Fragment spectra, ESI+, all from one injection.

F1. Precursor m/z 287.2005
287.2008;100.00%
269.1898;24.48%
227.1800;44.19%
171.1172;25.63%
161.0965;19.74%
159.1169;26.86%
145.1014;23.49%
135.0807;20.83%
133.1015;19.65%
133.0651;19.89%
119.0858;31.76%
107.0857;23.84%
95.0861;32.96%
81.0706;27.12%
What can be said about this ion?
Ion formula C19H27O2+; adduct and structure open. It comes off at 322 s.

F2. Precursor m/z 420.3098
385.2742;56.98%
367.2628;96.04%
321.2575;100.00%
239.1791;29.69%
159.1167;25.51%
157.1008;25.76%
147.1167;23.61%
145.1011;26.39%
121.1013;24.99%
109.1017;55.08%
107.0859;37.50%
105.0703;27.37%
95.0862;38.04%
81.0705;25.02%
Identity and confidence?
Level 3: related to the [M+NH4]+ ion of 12-Ketolithocholic acid, CC(CCC(=O)O)C1CCC2C3CCC4CC(O)CCC4(C)C3CC(=O)C12C, with +C (+12.0000 Da). Formula C25H38O4, [M+NH4]+. Treat the relationship as a lead only. It comes off at 349 s.

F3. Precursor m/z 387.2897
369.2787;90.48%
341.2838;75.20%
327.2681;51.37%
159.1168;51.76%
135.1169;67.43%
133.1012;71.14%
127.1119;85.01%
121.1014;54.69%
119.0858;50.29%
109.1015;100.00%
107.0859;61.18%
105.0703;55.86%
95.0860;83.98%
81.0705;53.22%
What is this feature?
Ion formula C25H39O3+; adduct and structure open. Class: Prenol lipids. It comes off at 364 s.

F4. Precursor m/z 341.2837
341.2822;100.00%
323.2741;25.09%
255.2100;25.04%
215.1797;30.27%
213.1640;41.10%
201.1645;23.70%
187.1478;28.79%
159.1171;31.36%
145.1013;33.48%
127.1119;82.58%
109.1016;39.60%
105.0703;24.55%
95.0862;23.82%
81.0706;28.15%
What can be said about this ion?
Ion formula C24H37O+; adduct and structure open. Class: Steroids and steroid derivatives. It comes off at 333 s.

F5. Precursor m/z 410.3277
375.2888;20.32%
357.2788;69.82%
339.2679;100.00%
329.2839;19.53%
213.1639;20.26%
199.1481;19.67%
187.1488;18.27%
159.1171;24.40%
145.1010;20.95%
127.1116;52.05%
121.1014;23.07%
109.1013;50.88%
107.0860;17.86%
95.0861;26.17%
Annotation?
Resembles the [M+NH4]+ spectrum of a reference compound (CCC1C(O)C2C(CC(O)C3(C)C(C(C)CC(C)C(=O)O)CCC23)C2(C)CCC(O)CC12, m/z 468.3684); the precursor differs by -C3H6O. Likely C24H40O4, observed as [M+NH4]+. The formula is firmer than the structure. It comes off at 316 s.

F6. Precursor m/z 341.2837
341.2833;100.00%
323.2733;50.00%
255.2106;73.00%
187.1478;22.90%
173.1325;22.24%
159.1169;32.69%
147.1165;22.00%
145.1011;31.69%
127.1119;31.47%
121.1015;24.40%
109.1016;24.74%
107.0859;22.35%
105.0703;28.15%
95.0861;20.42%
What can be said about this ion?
Ion formula C24H37O+; adduct and structure open. Class: Steroids and steroid derivatives. May be an in-source fragment of F3. It comes off at 360 s.

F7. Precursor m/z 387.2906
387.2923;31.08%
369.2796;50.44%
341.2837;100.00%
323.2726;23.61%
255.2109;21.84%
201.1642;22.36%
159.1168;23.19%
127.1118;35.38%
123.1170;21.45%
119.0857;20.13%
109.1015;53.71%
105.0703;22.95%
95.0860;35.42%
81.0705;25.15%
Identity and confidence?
Ion formula C25H39O3+; adduct and structure open. It comes off at 342 s.

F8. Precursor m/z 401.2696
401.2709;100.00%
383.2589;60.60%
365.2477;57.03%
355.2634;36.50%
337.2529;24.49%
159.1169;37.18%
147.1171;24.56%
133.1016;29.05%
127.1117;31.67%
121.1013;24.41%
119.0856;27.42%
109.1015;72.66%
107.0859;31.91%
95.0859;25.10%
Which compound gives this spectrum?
Ion formula C25H37O4+; adduct and structure open. It comes off at 335 s.

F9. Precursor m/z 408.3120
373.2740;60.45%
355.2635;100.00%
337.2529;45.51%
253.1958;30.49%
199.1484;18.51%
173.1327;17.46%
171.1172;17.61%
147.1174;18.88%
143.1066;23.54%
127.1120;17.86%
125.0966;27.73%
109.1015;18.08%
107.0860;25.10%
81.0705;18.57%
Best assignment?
Ion formula C24H42NO4+; adduct and structure open. Class: Steroids and steroid derivatives. It comes off at 338 s.

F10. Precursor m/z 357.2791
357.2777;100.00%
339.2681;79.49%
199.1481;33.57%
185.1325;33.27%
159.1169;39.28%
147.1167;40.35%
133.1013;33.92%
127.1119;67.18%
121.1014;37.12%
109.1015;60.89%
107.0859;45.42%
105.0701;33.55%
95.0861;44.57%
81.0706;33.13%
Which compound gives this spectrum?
Ion formula C24H37O2+; adduct and structure open. Co-elutes with F5, which gives this ion as a fragment: possibly formed in the source. It comes off at 315 s.

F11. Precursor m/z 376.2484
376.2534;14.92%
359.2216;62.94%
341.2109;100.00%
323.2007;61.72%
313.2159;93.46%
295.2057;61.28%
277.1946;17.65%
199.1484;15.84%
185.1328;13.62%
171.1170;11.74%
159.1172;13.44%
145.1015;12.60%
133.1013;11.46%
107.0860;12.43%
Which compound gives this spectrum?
Ion C22H34NO4+, likely [M+NH4]+ of C22H30O4; structure open. It comes off at 333 s.
Ranked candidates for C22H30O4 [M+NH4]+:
  CC12CCC(=O)CC1C(=O)CC1C2CCC2(C)C1CCC21CCC(=O)O1 7%
  CC12CC3OC34C(CCC3CC(=O)CCC34C)C1CCC21CCC(=O)O1 4%
  other 89%

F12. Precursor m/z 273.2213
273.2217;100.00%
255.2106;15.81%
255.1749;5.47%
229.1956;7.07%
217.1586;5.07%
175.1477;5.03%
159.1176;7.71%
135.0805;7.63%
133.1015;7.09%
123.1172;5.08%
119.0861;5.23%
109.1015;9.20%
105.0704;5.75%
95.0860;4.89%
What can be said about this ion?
Ion formula C19H29O+; adduct and structure open. It comes off at 331 s.

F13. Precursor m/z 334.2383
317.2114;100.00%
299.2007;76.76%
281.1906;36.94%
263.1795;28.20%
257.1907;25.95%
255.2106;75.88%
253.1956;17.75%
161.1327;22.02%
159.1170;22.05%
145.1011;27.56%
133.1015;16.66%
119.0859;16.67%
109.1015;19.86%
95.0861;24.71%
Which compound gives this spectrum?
Ion C20H32NO3+, likely [M+NH4]+ of C20H28O3; structure open. It comes off at 343 s.
Ranked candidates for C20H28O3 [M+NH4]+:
  hydroxyretinoate, CC(C=CC1=C(C)C(O)CCC1(C)C)=CC=CC(C)=CC(=O)O 15%
  other 85%

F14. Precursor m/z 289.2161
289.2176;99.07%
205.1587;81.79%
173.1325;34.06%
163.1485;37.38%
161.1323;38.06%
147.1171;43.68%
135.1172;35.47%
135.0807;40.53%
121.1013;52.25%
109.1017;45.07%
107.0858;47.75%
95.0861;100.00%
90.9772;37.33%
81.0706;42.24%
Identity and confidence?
Ion formula C19H29O2+; adduct and structure open. It comes off at 337 s.

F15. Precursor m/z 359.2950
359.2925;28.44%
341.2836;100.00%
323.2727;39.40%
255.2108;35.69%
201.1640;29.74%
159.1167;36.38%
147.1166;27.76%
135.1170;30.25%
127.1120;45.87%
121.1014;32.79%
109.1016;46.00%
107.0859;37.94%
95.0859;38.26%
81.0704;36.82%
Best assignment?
Ion formula C24H39O2+; adduct and structure open. Class: Steroids and steroid derivatives. It comes off at 352 s.
Ranked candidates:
  CC(CCCO)C1CCC2=C3CCC4CC(O)CCC4(C)C3CC(O)C21C as [M+H-H2O]+ 17%
  5beta-Cholane-3alpha,7alpha,12alpha,24-tetrol, CC(CCCO)C1CCC2C3C(O)CC4CC(O)CCC4(C)C3CC(O)C12C as [M+H-2H2O]+ 7%
  other 76%

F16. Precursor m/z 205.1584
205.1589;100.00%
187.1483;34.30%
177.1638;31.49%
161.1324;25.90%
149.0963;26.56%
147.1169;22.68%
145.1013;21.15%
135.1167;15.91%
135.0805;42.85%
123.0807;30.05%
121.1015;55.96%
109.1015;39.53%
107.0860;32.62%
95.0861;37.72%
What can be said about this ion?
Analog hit: Dihydrojasmonic Acid | CCCCCC1C(=O)CCC1CC(=O)O | [M+H-2H2O]+ | delta +28.0313 | +C2H4. That gives C14H21O+. The formula is firmer than the structure. It comes off at 320 s.

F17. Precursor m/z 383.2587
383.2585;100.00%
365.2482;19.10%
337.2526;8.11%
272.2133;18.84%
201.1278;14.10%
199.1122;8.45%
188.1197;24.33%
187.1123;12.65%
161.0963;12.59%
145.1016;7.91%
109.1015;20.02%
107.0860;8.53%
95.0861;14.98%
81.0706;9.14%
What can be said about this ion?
Ion formula C25H35O3+; adduct and structure open. It comes off at 345 s.

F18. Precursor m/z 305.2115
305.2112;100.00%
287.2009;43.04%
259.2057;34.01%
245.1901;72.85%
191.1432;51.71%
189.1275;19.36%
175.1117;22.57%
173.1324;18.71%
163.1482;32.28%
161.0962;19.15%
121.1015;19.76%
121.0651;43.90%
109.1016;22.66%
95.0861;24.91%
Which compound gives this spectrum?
Level 3: related to the [M+H-H2O]+ ion of 5-[5-(acetyloxymethyl)-1,2,4a-trimethyl-7-oxo-3,4,8,8a-tetrahydro-2H-naphthalen-1-yl]-3-methylpentanoic acid, CC(=O)OCC1=CC(=O)CC2C1(C)CCC(C)C2(C)CCC(C)CC(=O)O, with -C3H4O (-56.0262 Da). That gives C19H29O3+. The scaffold is a hypothesis. It comes off at 326 s.

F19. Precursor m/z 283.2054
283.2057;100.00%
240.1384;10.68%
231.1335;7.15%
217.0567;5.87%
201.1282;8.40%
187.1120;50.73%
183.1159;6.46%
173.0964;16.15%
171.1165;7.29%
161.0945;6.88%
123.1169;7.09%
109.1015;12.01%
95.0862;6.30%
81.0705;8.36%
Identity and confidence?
Ion formula C20H27O+; adduct and structure open. It comes off at 344 s.

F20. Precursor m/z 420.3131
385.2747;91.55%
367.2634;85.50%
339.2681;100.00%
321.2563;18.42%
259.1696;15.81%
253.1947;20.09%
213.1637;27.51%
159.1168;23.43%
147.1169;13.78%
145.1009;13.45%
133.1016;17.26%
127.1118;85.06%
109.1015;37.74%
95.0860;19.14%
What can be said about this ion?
Ion C25H42NO4+, likely [M+NH4]+ of C25H38O4; structure open. It comes off at 320 s.

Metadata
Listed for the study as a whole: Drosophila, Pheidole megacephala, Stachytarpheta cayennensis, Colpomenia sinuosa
Mass spectrometer: Q Exactive
Sample: method: C18 reverse phase, positive mode, Q Exactive; latitude and longitude as deposited: 21.62 N, 158.01 W; extract: methanol-water (7:3)
Data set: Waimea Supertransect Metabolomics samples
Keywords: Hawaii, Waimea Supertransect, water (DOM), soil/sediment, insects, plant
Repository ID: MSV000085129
